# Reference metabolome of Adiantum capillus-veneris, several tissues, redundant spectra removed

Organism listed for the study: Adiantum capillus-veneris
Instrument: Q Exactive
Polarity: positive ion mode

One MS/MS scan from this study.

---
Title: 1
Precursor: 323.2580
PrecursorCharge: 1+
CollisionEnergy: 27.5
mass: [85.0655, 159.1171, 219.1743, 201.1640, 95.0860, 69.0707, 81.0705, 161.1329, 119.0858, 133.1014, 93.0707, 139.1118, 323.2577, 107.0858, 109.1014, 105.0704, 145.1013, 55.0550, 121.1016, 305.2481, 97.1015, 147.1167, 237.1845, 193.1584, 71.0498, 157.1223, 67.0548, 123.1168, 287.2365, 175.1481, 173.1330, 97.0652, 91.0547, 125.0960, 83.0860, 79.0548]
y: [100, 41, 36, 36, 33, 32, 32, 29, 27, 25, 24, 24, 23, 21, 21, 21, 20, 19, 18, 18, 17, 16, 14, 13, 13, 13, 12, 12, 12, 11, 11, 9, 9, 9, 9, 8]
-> The ion is C20H35O3+. Estimated probability 1.00.
Assigned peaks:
- 55.0550 C4H7+
- 67.0548 C5H7+
- 69.0707 C5H9+
- 71.0498 C4H7O+
- 79.0548 C6H7+
- 81.0705 C6H9+
- 83.0860 C6H11+
- 85.0655 C5H9O+
- 91.0547 C7H7+
- 93.0707 C7H9+
- 95.0860 C7H11+
- 97.0652 C6H9O+
- 97.1015 C7H13+
- 105.0704 C8H9+
- 107.0858 C8H11+
- 109.1014 C8H13+
- 119.0858 C9H11+
- 121.1016 C9H13+
- 123.1168 C9H15+
- 125.0960 C8H13O+
- 133.1014 C10H13+
- 139.1118 C9H15O+
- 145.1013 C11H13+
- 147.1167 C11H15+
- 157.1223 C9H17O2+
- 159.1171 C12H15+
- 161.1329 C12H17+
- 173.1330 C13H17+
- 175.1481 C13H19+
- 193.1584 C13H21O+
- 219.1743 C15H23O+
- 237.1845 C15H25O2+ (loss of C5H10O)
- 305.2481 C20H33O2+ (loss of H2O)
- 323.2577 C20H35O3+ (precursor)
